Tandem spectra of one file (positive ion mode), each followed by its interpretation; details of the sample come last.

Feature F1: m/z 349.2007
strong (>30%): 159.1167 173.1324 187.1480 [C14H19+] 233.1535 [C15H21O2+]
medium (5-30%): 71.0497 [C4H7O+] 74.0970 95.0859 [C7H11+] 105.0702 [C8H9+] 107.0858 [C8H11+] 121.1014 131.0855 133.1013 137.0961 [C9H13O+] 145.1012 147.1167 188.1514 197.1324 [C15H17+] 199.1477 [C15H19+] 215.1429 [C15H19O+] 217.1586 [C15H21O+] 287.2001 [C19H27O2+ (loss of CH2O3)] 349.2006 [C20H29O5+ precursor]
ID: Ion formula C20H29O5+; adduct and structure open. It comes off at 382 s.

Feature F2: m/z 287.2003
strong (>30%): 81.0704 [C6H9+] 93.0703 [C7H9+] 95.0859 [C7H11+] 105.0702 [C8H9+] 107.0858 [C8H11+] 109.1015 [C8H13+] 119.0857 [C9H11+] 121.1013 123.1170 133.1013 135.1168 145.1012 147.1168 159.1168 171.1168 [C13H15+] 173.1324 185.1324 [C14H17+] 187.1484 [C14H19+] 199.1480 [C15H19+ (loss of C4H8O2)] 241.1942 243.2099 287.1994 [C19H27O2+ precursor]
ID: Ion formula C19H27O2+; adduct and structure open. It comes off at 391 s.

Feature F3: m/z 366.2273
strong (>30%): 74.0970
medium (5-30%): 57.0706 [C4H9+] 81.0704 [C6H9+] 93.0704 [C7H9+] 95.0860 [C7H11+] 107.0859 [C8H11+] 109.1015 [C8H13+] 119.0858 [C9H11+] 121.1013 145.1010 147.1168 149.0962 159.1169 163.1117 [C11H15O+] 167.1065 [C10H15O2+] 173.1321 243.1743 [C17H23O+] 285.1847 [C19H25O2+ (loss of CH7NO3)] 289.1797 [C18H25O3+ (loss of C2H7NO2)] 303.1953 [C19H27O3+ (loss of CH5NO2)] 331.1895 349.2001
ID: Ion formula C20H32NO5+; adduct and structure open. It comes off at 387 s.

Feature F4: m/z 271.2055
strong (>30%): 81.0704 [C6H9+] 95.0860 [C7H11+] 105.0702 [C8H9+] 107.0858 [C8H11+] 109.1014 [C8H13+] 119.0858 [C9H11+] 121.1012 131.0857 145.1012 147.1168 149.0961 157.1012 [C12H13+] 159.1167 171.1170 [C13H15+] 173.0963 [C12H13O+ (loss of C7H14)] 173.1327 185.1323 [C14H17+ (loss of C5H10O)] 197.1326 [C15H17+ (loss of C4H10O)] 199.1479 [C15H19+ (loss of C4H8O)] 253.1942 271.2047 [C19H27O+ precursor]
medium (5-30%): 143.0855 [C11H11+]
ID: Ion formula C19H27O+; adduct and structure open. It comes off at 385 s.

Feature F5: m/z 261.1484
strong (>30%): 215.1428 [C15H19O+ (loss of CH2O2)] 261.1485 [C16H21O3+ precursor]
medium (5-30%): 81.0704 [C6H9+] 93.0703 [C7H9+] 95.0496 [C6H7O+] 95.0859 [C7H11+] 105.0701 [C8H9+] 107.0858 [C8H11+] 109.0650 [C7H9O+] 109.1013 [C8H13+] 119.0857 [C9H11+] 121.0649 [C8H9O+] 121.1013 133.1011 145.1011 147.1167 159.0804 [C11H11O+] 159.1167 197.1324 [C15H17+ (loss of CH2O2 + H2O)] 199.1481 [C15H19+ (loss of CH2O3)] 217.1585 [C15H21O+ (loss of CO2)] 234.0909
ID: Ion formula C16H21O3+; adduct and structure open. It comes off at 382 s.

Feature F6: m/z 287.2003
strong (>30%): 69.0705 [C5H9+] 81.0704 [C6H9+] 93.0703 [C7H9+] 95.0859 [C7H11+] 105.0702 [C8H9+] 107.0858 [C8H11+] 109.1015 [C8H13+] 119.0857 [C9H11+] 121.1013 133.1012 135.1169 145.1012 147.1169 159.1168 171.1168 [C13H15+] 173.1324 185.1325 [C14H17+] 199.1480 [C15H19+ (loss of C4H8O2)] 230.1536 241.1947 [C18H25+ (loss of CH2O2)] 243.2105 [C18H27+ (loss of CO2)] 287.2001 [C19H27O2+ precursor]
ID: Ion formula C19H27O2+; adduct and structure open. It comes off at 383 s.

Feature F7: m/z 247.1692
strong (>30%): 93.0703 [C7H9+] 145.1011 201.1636 [C15H21+ (loss of CH2O2)]
medium (5-30%): 81.0704 [C6H9+] 95.0859 [C7H11+] 105.0701 [C8H9+] 107.0858 [C8H11+] 119.0856 [C9H11+] 121.1013 131.0856 133.1012 139.1116 [C9H15O+] 159.1167 167.1066 [C10H15O2+ (loss of C6H8)] 173.1324 202.1669 247.1689 [C16H23O2+ precursor]
weak (<5%): 79.0547 [C6H7+] 91.0546 146.1043 201.1282 229.1586 [C16H21O+ (loss of H2O)]
ID: Ion C16H23O2+, likely [M+H]+ of C16H22O2; structure open. It comes off at 381 s.

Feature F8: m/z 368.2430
strong (>30%): 74.0970
medium (5-30%): 57.0706 [C4H9+] 75.1003 81.0705 [C6H9+] 95.0859 [C7H11+] 107.0857 [C8H11+] 109.1015 [C8H13+] 119.0858 [C9H11+] 121.1012 133.1009 159.1167 173.1328 199.1481 [C15H19+] 217.1587 [C15H21O+] 251.1803 [C19H23+] 263.1638 [C16H23O3+] 269.1897 [C19H25O+ (loss of CH9NO4)] 287.1991 333.2055
weak (<5%): 161.1326 [C12H17+] 197.1326 [C15H17+] 218.0525
ID: Ion formula C20H34NO5+; adduct and structure open. It comes off at 385 s.

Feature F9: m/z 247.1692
strong (>30%): 149.0597 [C9H9O2+ (loss of C7H14)] 247.1687 [C16H23O2+ precursor]
medium (5-30%): 69.0705 [C5H9+] 81.0704 [C6H9+] 83.0497 [C5H7O+] 93.0704 [C7H9+] 95.0859 [C7H11+] 105.0702 [C8H9+] 107.0857 [C8H11+] 109.1014 [C8H13+] 119.0857 [C9H11+] 121.0285 [C7H5O2+] 121.1015 131.0855 133.1012 145.1011 159.1169 187.1480 [C14H19+ (loss of C2H4O2)] 201.1280 [C14H17O+ (loss of C2H6O)] 201.1636 [C15H21+ (loss of CH2O2)] 219.1378 [C14H19O2+ (loss of C2H4)] 229.1583 [C16H21O+ (loss of H2O)]
ID: Ion formula C16H23O2+; adduct and structure open. It comes off at 390 s.

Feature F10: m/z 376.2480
strong (>30%): 74.0970 [C4H12N+] 201.1637 [C15H21+] 213.0546 253.1949 [C19H25+] 271.2052 [C19H27O+] 317.2107 [C20H29O3+ (loss of C2H5NO)]
medium (5-30%): 60.0450 [C2H6NO+] 71.0498 [C4H7O+] 95.0859 [C7H11+] 107.0858 [C8H11+] 109.1015 [C8H13+] 119.0855 [C9H11+] 121.1013 145.1012 147.1169 149.0960 159.1169 173.1327 187.1480 [C14H19+] 197.1326 [C15H17+] 199.1479 [C15H19+] 272.2079
ID: Ion formula C22H34NO4+; adduct and structure open. Likely class: Prenol lipids. It comes off at 389 s.

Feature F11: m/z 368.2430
strong (>30%): 74.0969 287.1998
medium (5-30%): 57.0705 [C4H9+] 81.0703 [C6H9+] 85.0653 [C5H9O+] 93.0703 [C7H9+] 95.0859 [C7H11+] 107.0857 [C8H11+] 109.1012 [C8H13+] 121.1014 133.1012 145.1013 159.1167 167.1065 [C10H15O2+] 185.1324 [C14H17+] 199.1472 241.1947 [C18H25+] 245.1534 251.1795 [C19H23+] 269.1895 [C19H25O+ (loss of CH9NO4)] 288.2032 328.1906
ID: Ion formula C20H34NO5+; adduct and structure open. It comes off at 379 s.

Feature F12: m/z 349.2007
strong (>30%): 73.0654 [C4H9O+] 74.0970 243.1742 [C17H23O+] 289.1798 [C18H25O3+ (loss of C2H4O2)] 349.2002 [C20H29O5+ precursor]
medium (5-30%): 55.0549 [C4H7+] 71.0497 [C4H7O+] 107.0858 [C8H11+] 117.0912 [C6H13O2+] 121.1013 145.1012 159.1168 171.1167 [C13H15+] 173.1324 189.1483 [C10H21O3+] 205.1223 [C13H17O2+] 215.1430 [C15H19O+] 217.1223 [C14H17O2+] 244.1783 257.1898 [C18H25O+ (loss of C2H4O4)] 285.1843 303.1948
ID: Ion C20H29O5+, likely [M+H]+ of C20H28O5; structure open. It comes off at 389 s.
Candidates for C20H28O5 [M+H]+, with the chance of each: C=CC1(C)CC2OC(=O)CC3(C)C2C(C)(CC2OC(=O)C(C)(C)C23)O1, p=0.07 | Tricholomalide A, C=C1COC2C3C(=O)CC(C(C)C)C3(C)CC3OC(=O)CC3(C)C12O, p=0.04 | none of these, p=0.89

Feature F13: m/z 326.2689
strong (>30%): 74.0970 [C4H12N+]
medium (5-30%): 57.0706 [C4H9+] 95.0860 [C7H11+] 107.0858 [C8H11+] 151.0754 [C9H11O2+] 187.1120 269.1890 283.1687
weak (<5%): 75.1003 81.0704 [C6H9+] 105.0701 [C8H9+] 109.1015 [C8H13+] 119.0859 [C9H11+] 133.1011 145.1010 149.0961 161.0956 201.0906 204.1018 213.1277 255.1735 311.1630
ID: Ion formula C19H36NO3+; adduct and structure open. It comes off at 392 s.

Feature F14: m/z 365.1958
strong (>30%): 74.0970 159.1167 173.1324 217.1585 [C15H21O+] 263.1634 287.2000 305.2105
medium (5-30%): 71.0497 [C4H7O+] 107.0857 [C8H11+] 109.0650 [C7H9O+] 121.1013 137.0960 [C9H13O+] 147.1167 153.0909 [C9H13O2+] 165.0910 [C10H13O2+] 187.1481 [C14H19+] 197.0805 [C10H13O4+] 199.1478 [C15H19+] 241.1943 245.1892 269.1889 349.2009
ID: Ion formula C20H29O6+; adduct and structure open. It comes off at 382 s.

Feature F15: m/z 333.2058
strong (>30%): 81.0704 [C6H9+] 95.0859 [C7H11+] 107.0858 [C8H11+] 109.1014 [C8H13+] 119.0856 [C9H11+] 121.1013 133.1011 145.1010 147.1168 149.0960 159.1168 173.1325 215.1430 [C15H19O+] 231.1378 [C15H19O2+] 269.1895 [C19H25O+ (loss of CH2O2 + H2O)] 271.2051 [C19H27O+ (loss of CH2O3)] 287.1998 289.2156 315.1950 [C20H27O3+ (loss of H2O)] 317.2106 333.2053 [C20H29O4+ precursor]
medium (5-30%): 185.1324 [C14H17+]
ID: Ion formula C20H29O4+; adduct and structure open. It comes off at 389 s.

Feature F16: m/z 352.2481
strong (>30%): 74.0970 271.2053 [C19H27O+ (loss of CH7NO3)] 317.2108 [C20H29O3+ (loss of H2O + NH3)]
medium (5-30%): 71.0498 [C4H7O+] 107.0858 [C8H11+] 109.1014 [C8H13+] 121.1013 123.1169 145.1012 147.1167 149.0961 159.1168 173.1326 185.1324 [C14H17+] 197.1325 201.1635 [C15H21+] 215.1432 253.1948 [C19H25+ (loss of CH9NO4)] 272.2085 289.2151 299.2003 [C20H27O2+ (loss of 2 H2O + NH3)] 318.2142
ID: Ion formula C20H34NO4+; adduct and structure open. It comes off at 392 s.

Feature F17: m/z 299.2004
strong (>30%): 107.0858 [C8H11+] 133.1012 145.1012 147.0804 [C10H11O+] 197.1326 [C15H17+] 213.1273 [C15H17O+ (loss of C5H10O)] 253.1948 [C19H25+ (loss of CH2O2)] 255.1741 [C18H23O+ (loss of C2H4O)] 299.2004 [C20H27O2+ precursor]
medium (5-30%): 81.0704 [C6H9+] 95.0859 [C7H11+] 105.0701 [C8H9+] 109.1015 [C8H13+] 119.0856 [C9H11+] 121.1014 123.1170 131.0857 147.1168 149.0961 157.1013 [C12H13+] 159.1168 211.1478 [C16H19+ (loss of C4H8O2)]
ID: Ion formula C20H27O2+; adduct and structure open. It comes off at 392 s.

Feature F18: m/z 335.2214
strong (>30%): 71.0497 [C4H7O+] 147.1168 185.1324 [C14H17+] 271.2054 [C19H27O+ (loss of CH2O2 + H2O)] 317.2108 [C20H29O3+ (loss of H2O)]
medium (5-30%): 81.0704 [C6H9+] 95.0859 [C7H11+] 105.0702 [C8H9+] 107.0858 [C8H11+] 121.1013 123.1170 145.1012 149.0960 157.1012 [C12H13+] 159.1168 173.1325 197.1327 199.1481 [C15H19+] 201.1636 [C15H21+] 253.1948 [C19H25+ (loss of CH6O4)] 272.2089 318.2136
ID: Ion C20H31O4+, likely [M+H]+ of C20H30O4; structure open. Likely class: Prenol lipids. It comes off at 387 s.
Candidates for C20H30O4 [M+H]+, with the chance of each: C=CC1(C)CC(O)C2(CCC3C(C)(C(=O)O)CCCC3(C)C2=O)C1, p=0.09 | 8alpha-8-Hydroxy-12-oxo-13-abieten-18-oic acid, CC(C)C1=CC2(O)CCC3C(C)(C(=O)O)CCCC3(C)C2CC1=O, p=0.07 | none of these, p=0.84

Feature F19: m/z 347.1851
strong (>30%): 107.0858 [C8H11+] 177.0546 [C10H9O3+] 179.0701 [C10H11O3+] 219.1014 [C13H15O3+] 347.1842 [C20H27O5+ precursor]
medium (5-30%): 74.0970 81.0704 [C6H9+] 93.0703 [C7H9+] 95.0859 [C7H11+] 109.1014 [C8H13+] 119.0857 [C9H11+] 121.1013 133.1013 145.1010 147.1167 159.1167 187.1480 [C14H19+] 220.1049 231.1013 [C14H15O3+] 283.1689 [C19H23O2+ (loss of CH2O2 + H2O)] 301.1795 [C19H25O3+ (loss of CH2O2)] 305.1378
ID: Ion C20H27O5+, likely [M+H]+ of C20H26O5; structure open. It comes off at 384 s.

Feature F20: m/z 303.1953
strong (>30%): 73.0654 [C4H9O+] 81.0704 [C6H9+] 93.0703 [C7H9+] 95.0859 [C7H11+] 107.0858 [C8H11+] 109.1014 [C8H13+] 119.0857 [C9H11+] 121.1013 133.1012 159.1167 245.1167 [C15H17O3+ (loss of C4H10)] 303.1943 [C19H27O3+ precursor]
medium (5-30%): 69.0705 [C5H9+] 71.0497 [C4H7O+] 105.0701 [C8H9+] 123.1169 135.1167 145.1013 147.1167 149.0961 173.1322 243.1373
ID: Ion formula C19H27O3+; adduct and structure open. It comes off at 389 s.

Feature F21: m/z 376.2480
strong (>30%): 74.0970 [C4H12N+] 133.1011 215.1268 271.2047 317.2089
medium (5-30%): 60.0450 [C2H6NO+] 95.0859 [C7H11+] 107.0858 [C8H11+] 109.1015 [C8H13+] 119.0858 [C9H11+] 121.1013 123.1170 145.1012 147.1166 149.0962 151.1116 [C10H15O+] 163.1115 [C11H15O+] 173.1175 179.1066 [C11H15O2+] 253.1946 [C19H25+] 299.1998 316.2271 [C20H30NO2+ (loss of C2H4O2)]
ID: Ion formula C22H34NO4+; adduct and structure open. It comes off at 383 s.

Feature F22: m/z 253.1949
strong (>30%): 155.0855 [C12H11+ (loss of C7H14)] 197.1323 [C15H17+ (loss of C4H8)] 211.1479 [C16H19+ (loss of C3H6)] 253.1949 [C19H25+ precursor]
medium (5-30%): 69.0705 [C5H9+] 81.0704 [C6H9+] 95.0859 [C7H11+] 107.0858 [C8H11+] 109.1015 [C8H13+] 119.0857 [C9H11+] 131.0856 133.1012 157.1012 [C12H13+ (loss of C7H12)] 159.1168 169.1011 [C13H13+ (loss of C6H12)] 171.1168 [C13H15+ (loss of C6H10)] 173.1329 183.1167 [C14H15+ (loss of C5H10)] 195.1165 [C15H15+ (loss of C4H10)] 199.1116 209.1328 [C16H17+ (loss of C3H8)] 210.1394
ID: Ion formula C19H25+; adduct and structure open. It comes off at 387 s.

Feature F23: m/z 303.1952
strong (>30%): 81.0703 [C6H9+] 93.0703 [C7H9+] 95.0859 [C7H11+] 105.0701 [C8H9+] 107.0858 [C8H11+] 109.1014 [C8H13+] 119.0856 [C9H11+] 121.1012 133.1010 135.0804 [C9H11O+] 137.0961 [C9H13O+] 145.1010 147.1167 149.0961 159.1166 173.1324 215.1427 [C15H19O+ (loss of C4H8O2)] 225.1271 [C16H17O+ (loss of C3H10O2)] 243.1372 257.1890 285.1840 303.1942 [C19H27O3+ precursor]
ID: Ion formula C19H27O3+; adduct and structure open. It comes off at 378 s.

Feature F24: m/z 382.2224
strong (>30%): 74.0970 107.0859 [C8H11+] 167.1067 [C10H15O2+]
medium (5-30%): 81.0705 [C6H9+] 95.0861 [C7H11+] 105.0701 [C8H9+] 121.1013 133.1014 145.1013 147.1170 149.0959 151.0754 [C9H11O2+] 159.1169 171.1169 [C13H15+] 227.1796 [C17H23+] 241.1588 [C17H21O+] 245.1900 [C17H25O+] 283.1696 [C19H23O2+ (loss of CH9NO4)] 287.2000 301.1804 [C19H25O3+ (loss of CH7NO3)] 315.1958 338.2458
ID: Ion formula C20H32NO6+; adduct and structure open. It comes off at 392 s.

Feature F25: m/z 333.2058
strong (>30%): 95.0859 [C7H11+] 105.0701 [C8H9+] 107.0858 [C8H11+] 109.1014 [C8H13+] 119.0856 [C9H11+] 121.1013 133.1012 135.1168 145.1011 147.1167 159.1167 173.1324 197.1324 [C15H17+] 199.1479 [C15H19+] 269.1892 271.2048 287.1997 289.2152 317.2105 333.2053 [C20H29O4+ precursor]
medium (5-30%): 81.0704 [C6H9+] 201.1633 [C15H21+]
ID: Ion formula C20H29O4+; adduct and structure open. It comes off at 381 s.

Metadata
Source given for the study: environmental samples
Mass spectrometer: Q Exactive HF
Study design: Non-targeted LC-MS/MS profiling of the soil metabolome from a forest, sampled. The runs are soil samples with blanks and pooled QC; no treatment groups are defined.
Preparation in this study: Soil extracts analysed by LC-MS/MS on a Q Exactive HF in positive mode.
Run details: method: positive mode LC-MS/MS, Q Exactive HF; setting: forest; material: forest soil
Project: Tuebingen Forest Soil Meta-Metabolome
Keywords: Soil, Meta-Metabolome
